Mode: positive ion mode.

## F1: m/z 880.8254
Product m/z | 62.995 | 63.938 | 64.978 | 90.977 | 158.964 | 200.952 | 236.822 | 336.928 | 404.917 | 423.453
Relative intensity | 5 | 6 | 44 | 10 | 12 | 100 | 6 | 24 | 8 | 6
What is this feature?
Unassigned. Eluted at 5.9 min.

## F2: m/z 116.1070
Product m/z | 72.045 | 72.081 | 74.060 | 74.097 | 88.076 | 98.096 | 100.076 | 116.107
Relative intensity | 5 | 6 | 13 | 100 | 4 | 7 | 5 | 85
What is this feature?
Ion formula C6H14NO+; adduct and structure open. Likely class: Carboxylic acids and derivatives. Confidence 1.00. Eluted at 10.7 min.
Assigned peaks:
  116.107 = precursor
  100.076 = C5H10NO+ loss of CH4
  98.096 = C6H12N+ loss of H2O
  74.097 = C4H12N+ loss of C2H2O
  74.060 = C3H8NO+ loss of C3H6
  72.081 = C4H10N+ loss of C2H4O
  72.045 = C3H6NO+ loss of C3H8

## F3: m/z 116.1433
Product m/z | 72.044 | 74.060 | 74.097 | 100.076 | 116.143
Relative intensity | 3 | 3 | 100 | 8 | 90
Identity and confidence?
Ion C7H18N+, likely [M+H]+ of C7H17N; structure open. Likely class: Organonitrogen compounds. Confidence 0.96. Eluted at 13.7 min.
Assigned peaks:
  116.143 = precursor
  74.097 = C4H12N+ loss of C3H6

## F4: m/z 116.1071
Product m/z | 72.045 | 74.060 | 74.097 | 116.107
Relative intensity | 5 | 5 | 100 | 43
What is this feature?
Ion formula C6H14NO+; adduct and structure open. Likely class: Carboxylic acids and derivatives. Confidence 1.00. Eluted at 13.1 min.
Assigned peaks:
  116.107 = precursor
  74.097 = C4H12N+ loss of C2H2O
  74.060 = C3H8NO+ loss of C3H6
  72.045 = C3H6NO+ loss of C3H8

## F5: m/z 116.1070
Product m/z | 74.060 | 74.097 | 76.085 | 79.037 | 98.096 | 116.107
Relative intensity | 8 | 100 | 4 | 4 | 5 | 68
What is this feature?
Ion formula C6H14NO+; adduct and structure open. Confidence 1.00. Eluted at 12.5 min.
Assigned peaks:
  116.107 = precursor
  98.096 = C6H12N+ loss of H2O
  74.097 = C4H12N+ loss of C2H2O
  74.060 = C3H8NO+ loss of C3H6

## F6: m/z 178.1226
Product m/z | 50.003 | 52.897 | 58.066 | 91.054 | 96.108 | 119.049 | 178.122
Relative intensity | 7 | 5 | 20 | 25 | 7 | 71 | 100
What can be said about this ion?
Ion formula C11H16NO+; adduct and structure open. Confidence 1.00. Eluted at 9.8 min.
Assigned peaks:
  178.122 = precursor
  119.049 = C8H7O+ loss of C3H9N
  91.054 = C7H7+ loss of C4H9NO
  58.066 = C3H8N+ loss of C8H8O
  50.003 = C3N+ loss of C8H16O
Candidates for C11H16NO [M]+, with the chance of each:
  (3-formylphenyl)methyl-trimethylazanium, C[N+](C)(C)Cc1cccc(C=O)c1: 0.18
  (2-formylphenyl)methyl-trimethylazanium, C[N+](C)(C)Cc1ccccc1C=O: 0.18
  trimethyl(phenacyl)azanium, C[N+](C)(C)CC(=O)c1ccccc1: 0.16
  (4-formylphenyl)methyl-trimethylazanium, C[N+](C)(C)Cc1ccc(C=O)cc1: 0.04
  other: 0.44

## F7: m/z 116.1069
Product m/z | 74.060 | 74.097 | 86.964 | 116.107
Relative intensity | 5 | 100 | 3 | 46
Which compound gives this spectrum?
Ion formula C6H14NO+; adduct and structure open. Likely class: Carboxylic acids and derivatives. Confidence 0.99. Eluted at 13.6 min.
Assigned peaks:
  116.107 = precursor
  74.097 = C4H12N+ loss of C2H2O
  74.060 = C3H8NO+ loss of C3H6

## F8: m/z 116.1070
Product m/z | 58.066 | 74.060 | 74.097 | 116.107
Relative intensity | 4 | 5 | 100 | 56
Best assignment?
Ion formula C6H14NO+; adduct and structure open. Likely class: Carboxylic acids and derivatives. Confidence 1.00. Eluted at 11.9 min.
Assigned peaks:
  116.107 = precursor
  74.097 = C4H12N+ loss of C2H2O
  74.060 = C3H8NO+ loss of C3H6
  58.066 = C3H8N+ loss of C3H6O

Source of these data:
MS platform: Q Exactive
Method: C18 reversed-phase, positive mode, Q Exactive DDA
Run type: blank
Project: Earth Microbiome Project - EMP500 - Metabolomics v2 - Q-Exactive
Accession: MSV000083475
